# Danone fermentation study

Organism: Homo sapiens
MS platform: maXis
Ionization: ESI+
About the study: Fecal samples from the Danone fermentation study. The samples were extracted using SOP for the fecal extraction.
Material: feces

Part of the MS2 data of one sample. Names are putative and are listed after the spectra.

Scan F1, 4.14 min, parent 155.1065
> mz = 81.0328 RelativeIntensity = 4
> mz = 81.0690 RelativeIntensity = 2
> mz = 85.0626 RelativeIntensity = 2
> mz = 91.0534 RelativeIntensity = 1
> mz = 93.0708 RelativeIntensity = 1
> mz = 95.0485 RelativeIntensity = 3
> mz = 95.0843 RelativeIntensity = 4
> mz = 99.0430 RelativeIntensity = 3
> mz = 107.0846 RelativeIntensity = 1
> mz = 109.1008 RelativeIntensity = 100 label = C8H13+ (loss of CH2O2)
> mz = 110.1036 RelativeIntensity = 4
> mz = 119.0849 RelativeIntensity = 2
> mz = 127.1104 RelativeIntensity = 3
> mz = 137.0962 RelativeIntensity = 30 label = C9H13O+ (loss of H2O)
> mz = 138.0978 RelativeIntensity = 2
> mz = 155.1073 RelativeIntensity = 44 label = C9H15O2+ (precursor)
Scan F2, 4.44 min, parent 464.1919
> mz = 89.0604 RelativeIntensity = 9 label = C4H9O2+
> mz = 105.0331 RelativeIntensity = 5 label = C7H5O+
> mz = 135.1098 RelativeIntensity = 6
> mz = 149.0230 RelativeIntensity = 46 label = C8H5O3+
> mz = 149.0591 RelativeIntensity = 100 label = C9H9O2+
> mz = 150.0626 RelativeIntensity = 11
> mz = 180.1048 RelativeIntensity = 11
> mz = 181.1034 RelativeIntensity = 4
> mz = 191.0250 RelativeIntensity = 4
> mz = 193.0839 RelativeIntensity = 27
> mz = 194.0505 RelativeIntensity = 4
> mz = 194.0857 RelativeIntensity = 6
> mz = 221.0591 RelativeIntensity = 4 label = C15H9O2+
> mz = 237.0739 RelativeIntensity = 40
> mz = 238.0793 RelativeIntensity = 6
> mz = 243.0628 RelativeIntensity = 4
> mz = 263.1684 RelativeIntensity = 4
> mz = 341.1022 RelativeIntensity = 36
> mz = 342.0950 RelativeIntensity = 5
> mz = 346.2903 RelativeIntensity = 4
> mz = 350.0605 RelativeIntensity = 4
> mz = 351.2147 RelativeIntensity = 4
> mz = 389.2661 RelativeIntensity = 4
> mz = 447.1725 RelativeIntensity = 6
> mz = 461.2208 RelativeIntensity = 6
> mz = 462.1823 RelativeIntensity = 4
> mz = 462.2511 RelativeIntensity = 5
> mz = 462.3226 RelativeIntensity = 5
Scan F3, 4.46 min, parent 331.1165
> mz = 105.0348 RelativeIntensity = 4
> mz = 121.0282 RelativeIntensity = 41 label = C7H5O2+
> mz = 122.0316 RelativeIntensity = 2
> mz = 125.0766 RelativeIntensity = 1
> mz = 125.0918 RelativeIntensity = 2
> mz = 137.0947 RelativeIntensity = 1
> mz = 149.0595 RelativeIntensity = 100 label = C9H9O2+
> mz = 150.0624 RelativeIntensity = 12
> mz = 165.0548 RelativeIntensity = 74 label = C9H9O3+
> mz = 165.9589 RelativeIntensity = 1
> mz = 166.0594 RelativeIntensity = 8
> mz = 245.0670 RelativeIntensity = 1
> mz = 295.1920 RelativeIntensity = 1
> mz = 329.1548 RelativeIntensity = 1
Scan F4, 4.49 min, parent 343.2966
> mz = 79.0133 RelativeIntensity = 2
> mz = 81.0334 RelativeIntensity = 1
> mz = 105.0323 RelativeIntensity = 10
> mz = 118.0819 RelativeIntensity = 1
> mz = 149.0602 RelativeIntensity = 3
> mz = 161.1334 RelativeIntensity = 1
> mz = 163.0752 RelativeIntensity = 36 label = C10H11O2+
> mz = 163.1453 RelativeIntensity = 1
> mz = 164.0801 RelativeIntensity = 3
> mz = 173.1011 RelativeIntensity = 1
> mz = 179.0684 RelativeIntensity = 2
> mz = 183.1789 RelativeIntensity = 3
> mz = 215.1473 RelativeIntensity = 1
> mz = 240.1284 RelativeIntensity = 1
> mz = 240.2319 RelativeIntensity = 100 label = C15H30NO+
> mz = 241.2365 RelativeIntensity = 16
> mz = 242.1196 RelativeIntensity = 1
> mz = 269.1566 RelativeIntensity = 1
> mz = 285.0653 RelativeIntensity = 1
> mz = 289.1826 RelativeIntensity = 2
> mz = 298.0308 RelativeIntensity = 1
> mz = 305.2266 RelativeIntensity = 1
> mz = 325.1942 RelativeIntensity = 2
> mz = 327.2653 RelativeIntensity = 1
> mz = 341.1937 RelativeIntensity = 1
> mz = 343.2987 RelativeIntensity = 12 label = C19H39N2O3+ (precursor)
Scan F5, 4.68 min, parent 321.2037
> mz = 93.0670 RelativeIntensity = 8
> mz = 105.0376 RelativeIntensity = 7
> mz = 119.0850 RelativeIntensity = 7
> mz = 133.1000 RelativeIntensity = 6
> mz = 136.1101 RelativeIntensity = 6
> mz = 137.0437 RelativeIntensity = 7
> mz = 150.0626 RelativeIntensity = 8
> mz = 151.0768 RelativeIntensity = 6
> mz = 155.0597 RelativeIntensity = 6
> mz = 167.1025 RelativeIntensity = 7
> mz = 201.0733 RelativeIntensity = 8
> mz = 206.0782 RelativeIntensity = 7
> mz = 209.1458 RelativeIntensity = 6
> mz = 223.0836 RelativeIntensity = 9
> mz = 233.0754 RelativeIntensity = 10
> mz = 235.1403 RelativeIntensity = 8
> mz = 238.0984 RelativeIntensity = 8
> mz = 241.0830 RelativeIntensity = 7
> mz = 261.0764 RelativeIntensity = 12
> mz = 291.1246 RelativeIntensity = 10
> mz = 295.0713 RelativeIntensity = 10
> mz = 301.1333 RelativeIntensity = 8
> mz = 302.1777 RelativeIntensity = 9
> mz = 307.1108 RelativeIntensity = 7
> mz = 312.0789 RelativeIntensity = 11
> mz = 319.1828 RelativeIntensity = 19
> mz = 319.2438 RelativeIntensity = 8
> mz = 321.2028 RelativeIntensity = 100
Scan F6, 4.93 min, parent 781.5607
> mz = 145.1011 RelativeIntensity = 4
> mz = 149.1322 RelativeIntensity = 2
> mz = 159.1193 RelativeIntensity = 2
> mz = 173.1339 RelativeIntensity = 2
> mz = 187.1472 RelativeIntensity = 2
> mz = 199.1492 RelativeIntensity = 2
> mz = 201.1658 RelativeIntensity = 4
> mz = 213.1649 RelativeIntensity = 2
> mz = 215.1795 RelativeIntensity = 5 label = C16H23+
> mz = 227.1421 RelativeIntensity = 2
> mz = 227.1799 RelativeIntensity = 2
> mz = 245.1533 RelativeIntensity = 3
> mz = 309.2584 RelativeIntensity = 39 label = C23H33+
> mz = 310.2625 RelativeIntensity = 9
> mz = 327.2669 RelativeIntensity = 3
> mz = 337.2519 RelativeIntensity = 12 label = C24H33O+
> mz = 338.2558 RelativeIntensity = 4
> mz = 355.2184 RelativeIntensity = 2
> mz = 355.2626 RelativeIntensity = 50 label = C24H35O2+
> mz = 356.2661 RelativeIntensity = 10
> mz = 357.2695 RelativeIntensity = 3
> mz = 373.2730 RelativeIntensity = 62 label = C24H37O3+
> mz = 374.2788 RelativeIntensity = 13
> mz = 391.1888 RelativeIntensity = 2
> mz = 391.2845 RelativeIntensity = 100 label = C24H39O4+
> mz = 392.2856 RelativeIntensity = 24
> mz = 393.2905 RelativeIntensity = 5
> mz = 721.3047 RelativeIntensity = 2
Scan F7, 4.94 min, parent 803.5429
> mz = 309.2498 RelativeIntensity = 2
> mz = 310.2601 RelativeIntensity = 2
> mz = 355.2643 RelativeIntensity = 2
> mz = 373.2726 RelativeIntensity = 3
> mz = 374.2740 RelativeIntensity = 2
> mz = 391.2825 RelativeIntensity = 3
> mz = 392.2892 RelativeIntensity = 3
> mz = 393.2886 RelativeIntensity = 1
> mz = 409.2560 RelativeIntensity = 2
> mz = 409.3112 RelativeIntensity = 1
> mz = 413.2668 RelativeIntensity = 100 label = C24H38NaO4+
> mz = 414.2694 RelativeIntensity = 25
> mz = 415.2733 RelativeIntensity = 3
> mz = 431.2767 RelativeIntensity = 6 label = C24H40NaO5+
> mz = 432.2803 RelativeIntensity = 2
> mz = 605.3939 RelativeIntensity = 1
> mz = 605.9003 RelativeIntensity = 2
> mz = 803.5488 RelativeIntensity = 10 label = C48H76NaO8+ (precursor)
Scan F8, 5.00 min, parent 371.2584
> mz = 79.0575 RelativeIntensity = 7
> mz = 83.0856 RelativeIntensity = 9 label = C6H11+
> mz = 108.0892 RelativeIntensity = 8
> mz = 119.0829 RelativeIntensity = 9
> mz = 132.0895 RelativeIntensity = 7
> mz = 135.0430 RelativeIntensity = 10
> mz = 145.1030 RelativeIntensity = 12
> mz = 147.1176 RelativeIntensity = 24 label = C11H15+
> mz = 148.1184 RelativeIntensity = 9
> mz = 149.1314 RelativeIntensity = 14
> mz = 155.0695 RelativeIntensity = 9 label = C8H11O3+
> mz = 157.1042 RelativeIntensity = 9
> mz = 193.0894 RelativeIntensity = 9
> mz = 195.1026 RelativeIntensity = 7 label = C11H15O3+
> mz = 199.1474 RelativeIntensity = 9 label = C15H19+
> mz = 201.1673 RelativeIntensity = 8
> mz = 213.1697 RelativeIntensity = 7
> mz = 243.1348 RelativeIntensity = 7
> mz = 245.9098 RelativeIntensity = 7
> mz = 254.2429 RelativeIntensity = 13
> mz = 307.2418 RelativeIntensity = 16 label = C23H31+ (loss of CH2O2 + H2O)
> mz = 309.2556 RelativeIntensity = 7
> mz = 317.2237 RelativeIntensity = 7
> mz = 318.2441 RelativeIntensity = 7
> mz = 325.2520 RelativeIntensity = 72 label = C23H33O+ (loss of CH2O2)
> mz = 336.2361 RelativeIntensity = 8
> mz = 353.2477 RelativeIntensity = 27 label = C24H33O2+ (loss of H2O)
> mz = 371.2581 RelativeIntensity = 100 label = C24H35O3+ (precursor)
Scan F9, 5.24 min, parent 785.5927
> mz = 121.1016 RelativeIntensity = 1
> mz = 135.1165 RelativeIntensity = 2
> mz = 149.1313 RelativeIntensity = 2
> mz = 161.1327 RelativeIntensity = 2
> mz = 163.1476 RelativeIntensity = 2
> mz = 175.1475 RelativeIntensity = 2
> mz = 189.1644 RelativeIntensity = 2
> mz = 195.1376 RelativeIntensity = 3
> mz = 201.1647 RelativeIntensity = 2
> mz = 215.1800 RelativeIntensity = 3
> mz = 221.1535 RelativeIntensity = 3
> mz = 229.1949 RelativeIntensity = 1
> mz = 243.2112 RelativeIntensity = 2
> mz = 247.1694 RelativeIntensity = 3
> mz = 261.1833 RelativeIntensity = 2
> mz = 275.2009 RelativeIntensity = 2
> mz = 321.2553 RelativeIntensity = 2
> mz = 339.2683 RelativeIntensity = 6 label = C24H35O+
> mz = 340.2736 RelativeIntensity = 1
> mz = 357.2790 RelativeIntensity = 100 label = C24H37O2+
> mz = 358.2823 RelativeIntensity = 26
> mz = 359.2873 RelativeIntensity = 4
> mz = 375.2899 RelativeIntensity = 17 label = C24H39O3+
> mz = 376.2926 RelativeIntensity = 4
> mz = 393.3022 RelativeIntensity = 2
> mz = 767.5795 RelativeIntensity = 3
> mz = 768.5873 RelativeIntensity = 2
> mz = 785.5931 RelativeIntensity = 12 label = C48H81O8+ (precursor)
Scan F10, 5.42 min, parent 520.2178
> mz = 99.0432 RelativeIntensity = 1
> mz = 105.0336 RelativeIntensity = 5 label = C7H5O+
> mz = 149.0598 RelativeIntensity = 100 label = C9H9O2+
> mz = 150.0623 RelativeIntensity = 11
> mz = 151.0635 RelativeIntensity = 1
> mz = 193.0863 RelativeIntensity = 8 label = C11H13O3+
> mz = 293.1018 RelativeIntensity = 23 label = C15H17O6+
> mz = 294.1020 RelativeIntensity = 2
> mz = 295.1105 RelativeIntensity = 1
> mz = 333.0984 RelativeIntensity = 1
> mz = 337.1287 RelativeIntensity = 7 label = C17H21O7+
> mz = 338.1337 RelativeIntensity = 2
> mz = 517.3109 RelativeIntensity = 1
> mz = 520.2130 RelativeIntensity = 3 label = C26H34NO10+ (precursor)
Scan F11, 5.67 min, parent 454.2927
> mz = 85.1012 RelativeIntensity = 2
> mz = 93.0695 RelativeIntensity = 1
> mz = 97.1006 RelativeIntensity = 1
> mz = 98.9835 RelativeIntensity = 2
> mz = 124.0146 RelativeIntensity = 1
> mz = 142.0264 RelativeIntensity = 3
> mz = 155.0109 RelativeIntensity = 7 label = C3H8O5P+
> mz = 173.0224 RelativeIntensity = 3
> mz = 199.0608 RelativeIntensity = 1
> mz = 216.0598 RelativeIntensity = 5
> mz = 222.1624 RelativeIntensity = 1
> mz = 257.2486 RelativeIntensity = 1
> mz = 282.2801 RelativeIntensity = 10 label = C18H36NO+
> mz = 283.2805 RelativeIntensity = 4
> mz = 313.2738 RelativeIntensity = 100 label = C19H37O3+
> mz = 314.2773 RelativeIntensity = 22
> mz = 315.2838 RelativeIntensity = 2
> mz = 393.2390 RelativeIntensity = 8
> mz = 394.2457 RelativeIntensity = 3
> mz = 436.2819 RelativeIntensity = 24 label = C21H43NO6P+ (loss of H2O)
> mz = 437.2832 RelativeIntensity = 2
> mz = 454.2916 RelativeIntensity = 49 label = C21H45NO7P+ (precursor)
Scan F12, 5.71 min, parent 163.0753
> mz = 77.0388 RelativeIntensity = 18 label = C6H5+ (loss of C4H6O2)
> mz = 81.0721 RelativeIntensity = 8
> mz = 105.0334 RelativeIntensity = 100 label = C7H5O+ (loss of C3H6O)
> mz = 127.1133 RelativeIntensity = 4
> mz = 163.0744 RelativeIntensity = 86 label = C10H11O2+ (precursor)

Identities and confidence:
F1 (155.1065): Likely formula C9H14O2 ([M+H]+, ion C9H15O2+).
Chance of each structure for C9H14O2 [M+H]+: 2-nonen-4-olide, CCCCCC1C=CC(=O)O1: 43% | 2-butan-2-yl-2,3-dihydropyran-6-one, CCC(C)C1CC=CC(=O)O1: 5% | 2-butyl-3-methyl-2H-furan-5-one, CCCCC1OC(=O)C=C1C: 3% | something else: 49%
F2 (464.1919): Likely formula C23H26O9 ([M+NH4]+, ion C23H30NO9+).
F3 (331.1165): Likely formula C18H18O6 ([M+H]+, ion C18H19O6+).
Chance of each structure for C18H18O6 [M+H]+: O=C(OCCOCCOC(=O)c1ccc(O)cc1)c1ccccc1 (in silico): 15% | O=C(OCCOCCOC(=O)c1ccccc1O)c1ccccc1 (in silico): 3% | something else: 82%
F4 (343.2966): Composition C19H39N2O3+; not identified further. Class: Carboxylic acids and derivatives.
F5 (321.2037): Unknown.
F6 (781.5607): Composition C48H77O8+; not identified further. Class: Steroids and steroid derivatives.
F7 (803.5429): Composition C48H76NaO8+; not identified further. Class: Steroids and steroid derivatives.
F8 (371.2584): Composition C24H35O3+; not identified further.
F9 (785.5927): Composition C48H81O8+; not identified further.
Chance of each structure for C24H40O4 [2M+H]+: ChenoDeoxyCholic acid, CC(CCC(=O)O)C1CCC2C3C(O)CC4CC(O)CCC4(C)C3CCC12C: 30% | Hyodeoxycholic acid, CC(CCC(=O)O)C1CCC2C3CC(O)C4CC(O)CCC4(C)C3CCC12C: 6% | something else: 64%
F10 (520.2178): Likely formula C26H30O10 ([M+NH4]+, ion C26H34NO10+).
Chance of each structure for C26H30O10 [M+NH4]+: O=C(CCC(=O)OCCOCCOC(=O)c1ccccc1)OCCOCCOC(=O)c1ccccc1 (in silico): 23% | something else: 77%
F11 (454.2927): Level 3: LPE 16:0 | C21H44NO7P | [M+H]+.
F12 (163.0753): Likely formula C10H10O2 ([M+H]+, ion C10H11O2+).
Chance of each structure for C10H10O2 [M+H]+: Benzoylacetone, CC(=O)CC(=O)c1ccccc1: 18% | 1-(7-methoxycyclohepta-1,3,4,6-tetraen-1-yl)ethanone, COC1=CC=C=CC=C1C(C)=O: 13% | [6-(2-methoxyethenyl)cyclohexa-2,4-dien-1-ylidene]methanone, COC=CC1C=CC=CC1=C=O: 11% | Allyl benzoate, C=CCOC(=O)c1ccccc1: 7% | something else: 51%
